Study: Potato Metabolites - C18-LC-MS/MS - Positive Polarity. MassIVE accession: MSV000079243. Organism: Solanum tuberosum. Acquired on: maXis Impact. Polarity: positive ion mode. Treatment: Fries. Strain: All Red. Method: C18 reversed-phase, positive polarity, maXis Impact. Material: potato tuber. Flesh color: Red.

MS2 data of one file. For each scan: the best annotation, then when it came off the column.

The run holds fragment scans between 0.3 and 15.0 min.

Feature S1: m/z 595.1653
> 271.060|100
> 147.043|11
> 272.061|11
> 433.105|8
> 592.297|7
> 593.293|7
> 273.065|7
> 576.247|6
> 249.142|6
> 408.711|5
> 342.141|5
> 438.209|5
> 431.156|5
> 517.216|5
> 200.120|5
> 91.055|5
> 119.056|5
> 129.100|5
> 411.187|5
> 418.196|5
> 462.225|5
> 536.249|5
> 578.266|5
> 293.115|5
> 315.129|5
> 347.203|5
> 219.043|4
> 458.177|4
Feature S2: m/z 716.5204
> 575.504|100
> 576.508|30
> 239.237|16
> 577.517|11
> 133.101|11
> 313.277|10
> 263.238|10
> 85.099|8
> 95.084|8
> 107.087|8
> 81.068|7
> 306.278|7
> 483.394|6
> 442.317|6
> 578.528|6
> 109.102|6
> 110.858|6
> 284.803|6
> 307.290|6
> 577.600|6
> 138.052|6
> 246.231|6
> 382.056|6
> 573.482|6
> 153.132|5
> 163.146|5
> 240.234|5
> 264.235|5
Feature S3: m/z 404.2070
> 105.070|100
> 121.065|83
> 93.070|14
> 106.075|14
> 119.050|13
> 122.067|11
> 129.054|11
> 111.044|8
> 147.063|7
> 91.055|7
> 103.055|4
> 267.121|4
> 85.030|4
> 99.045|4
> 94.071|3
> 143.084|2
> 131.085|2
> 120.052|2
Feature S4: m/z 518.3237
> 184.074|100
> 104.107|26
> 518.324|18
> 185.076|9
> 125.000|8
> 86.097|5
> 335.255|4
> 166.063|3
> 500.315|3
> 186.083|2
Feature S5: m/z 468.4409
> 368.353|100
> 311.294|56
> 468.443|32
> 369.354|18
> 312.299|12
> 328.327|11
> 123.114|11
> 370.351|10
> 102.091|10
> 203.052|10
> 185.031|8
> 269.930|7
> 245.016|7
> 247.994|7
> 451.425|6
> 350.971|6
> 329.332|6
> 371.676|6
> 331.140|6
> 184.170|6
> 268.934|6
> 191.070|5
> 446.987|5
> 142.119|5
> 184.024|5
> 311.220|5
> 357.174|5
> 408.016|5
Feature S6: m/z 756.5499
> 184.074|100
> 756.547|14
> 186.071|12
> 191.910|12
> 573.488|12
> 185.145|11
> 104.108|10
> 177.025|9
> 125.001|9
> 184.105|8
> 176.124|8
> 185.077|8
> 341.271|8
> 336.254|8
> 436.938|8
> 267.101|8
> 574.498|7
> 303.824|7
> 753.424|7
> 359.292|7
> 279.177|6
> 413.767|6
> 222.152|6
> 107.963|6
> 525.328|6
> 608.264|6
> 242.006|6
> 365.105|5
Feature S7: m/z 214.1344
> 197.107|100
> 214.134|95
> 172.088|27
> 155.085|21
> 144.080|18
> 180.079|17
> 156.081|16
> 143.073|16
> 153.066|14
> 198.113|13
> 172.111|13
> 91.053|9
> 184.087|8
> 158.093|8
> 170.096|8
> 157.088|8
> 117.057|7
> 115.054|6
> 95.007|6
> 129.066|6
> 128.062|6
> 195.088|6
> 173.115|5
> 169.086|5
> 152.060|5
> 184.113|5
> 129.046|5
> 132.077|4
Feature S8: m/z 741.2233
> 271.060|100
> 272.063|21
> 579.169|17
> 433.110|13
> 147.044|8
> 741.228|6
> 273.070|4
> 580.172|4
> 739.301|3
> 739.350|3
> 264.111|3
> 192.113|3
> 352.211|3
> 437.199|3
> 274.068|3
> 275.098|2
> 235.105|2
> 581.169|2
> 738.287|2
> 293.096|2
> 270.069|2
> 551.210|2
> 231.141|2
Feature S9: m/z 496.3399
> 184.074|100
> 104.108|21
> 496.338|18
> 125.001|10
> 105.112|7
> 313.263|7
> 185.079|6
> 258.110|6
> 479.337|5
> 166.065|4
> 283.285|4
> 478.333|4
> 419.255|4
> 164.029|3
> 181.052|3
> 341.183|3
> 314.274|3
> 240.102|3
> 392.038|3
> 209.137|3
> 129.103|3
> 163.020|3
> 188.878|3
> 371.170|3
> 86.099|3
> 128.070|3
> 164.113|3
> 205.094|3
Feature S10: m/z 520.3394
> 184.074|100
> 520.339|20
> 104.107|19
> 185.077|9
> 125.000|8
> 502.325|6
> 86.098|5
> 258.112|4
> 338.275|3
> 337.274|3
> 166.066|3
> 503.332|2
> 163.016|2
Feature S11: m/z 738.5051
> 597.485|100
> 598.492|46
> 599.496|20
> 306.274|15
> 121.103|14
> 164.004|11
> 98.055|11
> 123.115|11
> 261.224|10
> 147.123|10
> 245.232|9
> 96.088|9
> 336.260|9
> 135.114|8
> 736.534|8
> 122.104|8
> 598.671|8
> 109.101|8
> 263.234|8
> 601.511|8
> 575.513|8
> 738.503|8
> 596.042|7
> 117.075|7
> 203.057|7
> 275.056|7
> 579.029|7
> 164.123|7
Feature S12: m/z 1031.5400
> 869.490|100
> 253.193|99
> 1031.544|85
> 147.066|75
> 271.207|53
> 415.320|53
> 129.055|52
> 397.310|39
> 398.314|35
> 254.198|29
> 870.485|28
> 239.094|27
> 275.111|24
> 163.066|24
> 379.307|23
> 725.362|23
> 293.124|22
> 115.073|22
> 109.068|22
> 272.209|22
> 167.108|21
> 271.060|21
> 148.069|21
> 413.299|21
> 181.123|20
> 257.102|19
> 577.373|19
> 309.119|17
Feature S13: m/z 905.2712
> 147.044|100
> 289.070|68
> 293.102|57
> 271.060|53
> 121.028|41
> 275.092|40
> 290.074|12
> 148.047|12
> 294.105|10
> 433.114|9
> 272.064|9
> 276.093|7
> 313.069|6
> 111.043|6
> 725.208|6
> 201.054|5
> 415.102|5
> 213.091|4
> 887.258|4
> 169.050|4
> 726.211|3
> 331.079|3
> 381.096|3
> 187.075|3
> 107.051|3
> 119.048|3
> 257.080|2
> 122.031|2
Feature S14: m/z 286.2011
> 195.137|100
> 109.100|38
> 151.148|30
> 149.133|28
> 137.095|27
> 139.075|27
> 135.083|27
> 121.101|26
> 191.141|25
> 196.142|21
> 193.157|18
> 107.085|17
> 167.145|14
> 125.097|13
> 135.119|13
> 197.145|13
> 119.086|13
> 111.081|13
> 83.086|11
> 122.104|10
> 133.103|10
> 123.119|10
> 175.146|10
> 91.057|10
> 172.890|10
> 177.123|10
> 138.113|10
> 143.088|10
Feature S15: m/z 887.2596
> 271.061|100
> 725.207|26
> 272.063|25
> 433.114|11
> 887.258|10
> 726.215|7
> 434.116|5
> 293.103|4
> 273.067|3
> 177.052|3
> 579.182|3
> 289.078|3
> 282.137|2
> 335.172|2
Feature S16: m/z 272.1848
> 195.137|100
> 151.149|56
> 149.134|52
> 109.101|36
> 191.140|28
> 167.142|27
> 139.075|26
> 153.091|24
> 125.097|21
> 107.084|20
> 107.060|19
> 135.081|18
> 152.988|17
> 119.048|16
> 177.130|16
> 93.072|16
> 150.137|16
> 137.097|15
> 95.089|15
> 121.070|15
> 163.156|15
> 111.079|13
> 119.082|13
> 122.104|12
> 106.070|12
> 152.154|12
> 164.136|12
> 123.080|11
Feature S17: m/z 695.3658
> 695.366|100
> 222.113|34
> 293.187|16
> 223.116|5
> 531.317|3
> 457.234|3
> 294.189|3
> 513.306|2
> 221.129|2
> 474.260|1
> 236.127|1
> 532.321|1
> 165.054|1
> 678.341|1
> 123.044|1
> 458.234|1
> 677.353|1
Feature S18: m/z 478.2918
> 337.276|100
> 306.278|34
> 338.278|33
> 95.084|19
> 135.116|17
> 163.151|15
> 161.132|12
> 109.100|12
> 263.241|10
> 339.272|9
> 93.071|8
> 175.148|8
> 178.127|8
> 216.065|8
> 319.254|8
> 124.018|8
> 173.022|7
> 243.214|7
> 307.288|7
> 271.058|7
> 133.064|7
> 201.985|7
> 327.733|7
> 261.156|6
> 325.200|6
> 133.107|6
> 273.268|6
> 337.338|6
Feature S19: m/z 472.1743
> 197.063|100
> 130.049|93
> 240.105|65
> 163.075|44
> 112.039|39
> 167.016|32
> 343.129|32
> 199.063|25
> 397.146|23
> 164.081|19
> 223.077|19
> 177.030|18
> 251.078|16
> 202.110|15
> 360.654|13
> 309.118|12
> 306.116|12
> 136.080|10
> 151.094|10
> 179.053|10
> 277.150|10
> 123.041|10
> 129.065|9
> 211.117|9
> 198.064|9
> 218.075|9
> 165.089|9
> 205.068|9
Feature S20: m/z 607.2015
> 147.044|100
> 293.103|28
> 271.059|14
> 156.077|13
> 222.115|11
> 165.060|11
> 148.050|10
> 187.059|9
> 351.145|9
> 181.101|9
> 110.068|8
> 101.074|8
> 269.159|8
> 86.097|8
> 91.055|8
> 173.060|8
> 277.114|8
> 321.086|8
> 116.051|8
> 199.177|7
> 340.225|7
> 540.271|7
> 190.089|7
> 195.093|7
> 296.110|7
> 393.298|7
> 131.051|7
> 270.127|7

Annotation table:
S1 (595.1653): The ion is C27H31O15+. Likely class: Flavonoids. It comes off at 5.0 min.
Assigned peaks: 91.055 C7H7+; 147.043 C9H7O2+; 271.060 C15H11O5+; 293.115 C19H17O3+; 315.129 C11H23O10+; 431.156 C19H27O11+
S2 (716.5204): Fragments are those of a phosphatidylethanolamine. Mass fits PE 34:2, C39H74NO8P, as [M+H]+. It comes off at 12.2 min.
Assigned peaks: 107.087 C8H11+; 109.102 C8H13+; 133.101 C10H13+; 239.237 C16H31O+; 263.238 C18H31O+; 306.278 C20H36NO+; 313.277 C22H35N+•; 483.394 C29H56O3P+; 575.504 C37H67O4+; 577.517 C37H69O4+
S3 (404.2070): Ion C22H30NO6+, likely [M+NH4]+ of C22H26O6; structure open. It comes off at 7.3 min.
Ranked candidates for C22H26O6 [M+NH4]+: 0.47 Cc1ccc(C2OC3COC(c4ccc(C)cc4)OC3C(C(O)CO)O2)cc1; 0.09 Cc1ccc(C2OCC(C(O)C(O)C3COC(c4ccc(C)cc4)O3)O2)cc1; 0.04 Cc1ccccc1C1OC2COC(c3ccccc3C)OC2C(C(O)CO)O1; 0.03 Cc1ccc(C2OCC(C3OC(c4ccc(C)cc4)OC3C(O)CO)O2)cc1; 0.37 other
Assigned peaks: 91.055 C7H7+; 93.070 C7H9+; 103.055 C8H7+; 105.070 C8H9+; 111.044 C6H7O2+; 119.050 C8H7O+; 121.065 C8H9O+; 129.054 C6H9O3+
S4 (518.3237): lysophosphatidylcholine; LPC 18:3; C26H48NO7P; [M+H]+. It comes off at 8.0 min.
Assigned peaks: 86.097 C5H12N+; 104.107 C5H14NO+; 125.000 C2H6O4P+; 184.074 C5H15NO4P+; 518.324 C26H49NO7P+ (precursor)
S5 (468.4409): The ion is C29H58NO3+. (p = 0.97). It comes off at 10.0 min.
Assigned peaks: 102.091 C5H12NO+; 184.170 C11H22NO+; 311.294 C20H39O2+; 368.353 C23H46NO2+; 468.443 C29H58NO3+ (precursor)
S6 (756.5499): PC 34:3, C42H78NO8P, [M+H]+; phosphatidylcholine by its class-specific fragments. Only the total of carbons and double bonds is known. It comes off at 12.1 min.
Assigned peaks: 104.108 C5H14NO+; 125.001 C2H6O4P+; 184.074 C5H15NO4P+; 242.006 C5H9NO8P+; 267.101 C17H15O3+; 336.254 C20H34NO3+; 359.292 C24H39O2+; 573.488 C37H65O4+; 756.547 C42H79NO8P+ (precursor)
S7 (214.1344): Ion C13H16N3+, likely [M+H]+ of C13H15N3; structure open. It comes off at 5.2 min.
Assigned peaks: 91.053 C7H7+; 115.054 C9H7+ (C4H9N3 lost); 129.046 C8H5N2+ (C5H11N lost); 143.073 C10H9N+•; 144.080 C10H10N+ (C3H6N2 lost); 155.085 C12H11+ (CH5N3 lost); 156.081 C11H10N+ (C2H6N2 lost); 170.096 C12H12N+ (CH4N2 lost); 172.088 C10H10N3+ (C3H6 lost); 172.111 C12H14N+ (CH2N2 lost); 184.087 C11H10N3+ (C2H6 lost); 197.107 C13H13N2+ (NH3 lost); 214.134 C13H16N3+ (precursor)
S8 (741.2233): The ion is C33H41O19+. (p = 1.00). It comes off at 4.7 min.
Ranked candidates: 0.15 Pelargonidin 3-robinobioside-5-glucoside, CC1OC(OCC2OC(Oc3cc4c(OC5OC(CO)C(O)C(O)C5O)cc(O)cc4[o+]c3-c3ccc(O)cc3)C(O)C(O)C2O)C(O)C(O)C1O as [M]+; 0.06 CC1OC(OC2C(Oc3cc(O)c4c(=O)cc(-c5ccc(OC6OC(CO)C(O)C(O)C6O)cc5)oc4c3)OC(CO)C(O)C2O)C(O)C(O)C1O as [M+H]+; 0.03 CC1OC(OCC2OC(Oc3cc4c(O)cc(OC5OC(CO)C(O)C(O)C5O)cc4[o+]c3-c3ccc(O)cc3)C(O)C(O)C2O)C(O)C(O)C1O as [M]+; 0.76 other
Assigned peaks: 147.044 C9H7O2+; 271.060 C15H11O5+; 433.110 C21H21O10+; 579.169 C27H31O14+; 741.228 C33H41O19+ (precursor)
S9 (496.3399): [M+H]+ of LPC 16:0, C24H50NO7P (rule-based lipid annotation). It comes off at 8.6 min.
Assigned peaks: 104.108 C5H14NO+; 166.065 C12H8N+; 184.074 C5H15NO4P+; 258.110 C8H21NO6P+; 496.338 C24H51NO7P+ (precursor)
S10 (520.3394): Fragments are those of a lysophosphatidylcholine. Mass fits LPC 18:2, C26H50NO7P, as [M+H]+. It comes off at 8.4 min.
Assigned peaks: 104.107 C5H14NO+; 125.000 C2H6O4P+; 184.074 C5H15NO4P+; 258.112 C15H16NO3+; 502.325 C26H49NO6P+ (H2O lost); 520.339 C26H51NO7P+ (precursor)
S11 (738.5051): Lipid: PE 36:5 (C41H72NO8P, [M+H]+). It comes off at 12.6 min.
Assigned peaks: 109.101 C8H13+; 598.492 C35H69NO4P+; 738.503 C41H73NO8P+ (precursor)
S12 (1031.5400): The ion is C51H83O21+. (p = 1.00). It comes off at 5.8 min.
Assigned peaks: 129.055 C6H9O3+; 147.066 C6H11O4+; 181.123 C11H17O2+; 253.193 C19H25+; 257.102 C12H17O6+; 271.060 C15H11O5+; 271.207 C19H27O+; 275.111 C12H19O7+; 293.124 C12H21O8+; 309.119 C12H21O9+; 379.307 C20H43O6+; 397.310 C27H41O2+; 415.320 C27H43O3+; 577.373 C33H53O8+; 725.362 C33H57O17+; 869.490 C45H73O16+; 870.485 C41H74O19+•; 1031.544 C51H83O21+ (precursor)
S13 (905.2712): Ion C42H49O22+, likely [M+H]+ of C42H48O22; structure open. (p = 0.93). It comes off at 5.1 min.
Ranked candidates for C42H48O22 [M+H]+: 0.13 CC1OC(OCC2OC(OC3=C(c4ccc(O)c(O)c4)OC4=CC(O)C=C(OC5OC(CO)C(O)C(O)C5O)C4=C3)C(O)C(O)C2O)C(O)C(O)C1OC(=O)C=Cc1ccc(O)cc1 (in silico); 0.87 other
Assigned peaks: 111.043 C6H7O2+; 121.028 C7H5O2+; 147.044 C9H7O2+; 201.054 C12H9O3+; 213.091 C14H13O2+; 271.060 C15H11O5+; 275.092 C15H15O5+; 289.070 C15H13O6+; 293.102 C15H17O6+; 313.069 C17H13O6+; 415.102 C21H19O9+; 433.114 C21H21O10+; 725.208 C36H37O16+
S14 (286.2011): Ion C15H28NO4+, likely [M+NH4]+ of C15H24O4; structure open. (p = 0.93). It comes off at 8.0 min.
Assigned peaks: 83.086 C6H11+; 107.085 C8H11+; 109.100 C8H13+; 111.081 C7H11O+; 119.086 C9H11+; 121.101 C9H13+; 137.095 C9H13O+; 139.075 C8H11O2+; 149.133 C11H17+; 151.148 C11H19+; 193.157 C13H21O+ (C2H7NO3 lost); 195.137 C12H19O2+ (C3H9NO2 lost)
S15 (887.2596): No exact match. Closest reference: a known compound, COc1cc(-c2[o+]c3cccc(OC4OC(CO)C(O)C(O)C4O)c3cc2OC2OC(COC3OC(C)C(OC(=O)C=Cc4ccc(O)cc4)C(O)C3O)C(O)C(O)C2O)cc(O)c1O ([M]+ 917.2710), shifted by -30.0106 (-CH2O). That gives C42H47O21+. The formula is firmer than the structure. It comes off at 4.6 min.
Assigned peaks: 271.061 C15H11O5+; 293.103 C15H17O6+; 433.114 C21H21O10+; 725.207 C36H37O16+; 887.258 C42H47O21+ (precursor)
S16 (272.1848): Ion C14H26NO4+, likely [M+NH4]+ of C14H22O4; structure open. (p = 0.90). It comes off at 7.0 min.
Assigned peaks: 107.084 C8H11+; 109.101 C8H13+; 123.080 C8H11O+; 125.097 C8H13O+; 135.081 C9H11O+; 139.075 C8H11O2+; 151.149 C11H19+; 153.091 C9H13O2+; 167.142 C11H19O+; 195.137 C12H19O2+ (C2H7NO2 lost)
S17 (695.3658): Ion C37H51N4O9+, likely [M+H]+ of C37H50N4O9; structure open. It comes off at 4.8 min.
Ranked candidates for C37H50N4O9 [M+H]+: 0.19 NCCCN(CCCCN(CCCNC(=O)CCc1ccc(O)c(O)c1)C(=O)CCc1ccc(O)c(O)c1)C(=O)CCc1ccc(O)c(O)c1; 0.19 O=C(CCc1ccc(O)c(O)c1)NCCCNCCCCN(CCCNC(=O)CCc1ccc(O)c(O)c1)C(=O)CCc1ccc(O)c(O)c1 (in silico); 0.62 other
Assigned peaks: 221.129 C12H17N2O2+; 222.113 C12H16NO3+; 293.187 C16H25N2O3+; 457.234 C25H33N2O6+; 531.317 C28H43N4O6+; 695.366 C37H51N4O9+ (precursor)
S18 (478.2918): LPE 18:2, C23H44NO7P, [M+H]+; lysophosphatidylethanolamine by its class-specific fragments. It comes off at 8.4 min.
Assigned peaks: 93.071 C7H9+; 109.100 C8H13+; 133.064 C9H9O+; 161.132 C12H17+; 173.022 C3H10O6P+; 175.148 C13H19+; 306.278 C20H36NO+; 337.276 C21H37O3+
S19 (472.1743): Ion C20H30N3O8S+, likely [M+H]+ of C20H29N3O8S; structure open. Likely class: Carboxylic acids and derivatives. (p = 0.94). It comes off at 5.2 min.
Ranked candidates for C20H29N3O8S [M+H]+: 0.11 CC(C)(C)c1cc(O)c(SCC(NC(=O)CCC(N)C(=O)O)C(=O)NCC(=O)O)cc1O; 0.89 other
Assigned peaks: 112.039 C5H6NO2+; 129.065 C5H9N2O2+; 130.049 C5H8NO3+; 136.080 C5H14NOS+; 163.075 C10H11O2+; 167.016 C8H7O2S+; 177.030 C8H5N2O3+; 179.053 C10H11OS+; 197.063 C10H13O2S+; 199.063 C6H15O5S+; 202.110 C12H14N2O+•; 205.068 C12H13OS+; 211.117 C8H19O6+; 218.075 C11H12N3S+; 240.105 C12H18NO2S+; 251.078 C12H13NO5+•; 306.116 C16H20NO3S+; 343.129 C18H19N2O5+; 397.146 C17H23N3O8+•
S20 (607.2015): The ion is C29H35O14+. (p = 0.95). It comes off at 5.3 min.
Assigned peaks: 91.055 C7H7+; 147.044 C9H7O2+; 173.060 C11H9O2+; 181.101 C14H13+; 187.059 C8H11O5+; 269.159 C11H25O7+; 271.059 C15H11O5+; 293.103 C15H17O6+; 351.145 C18H23O7+
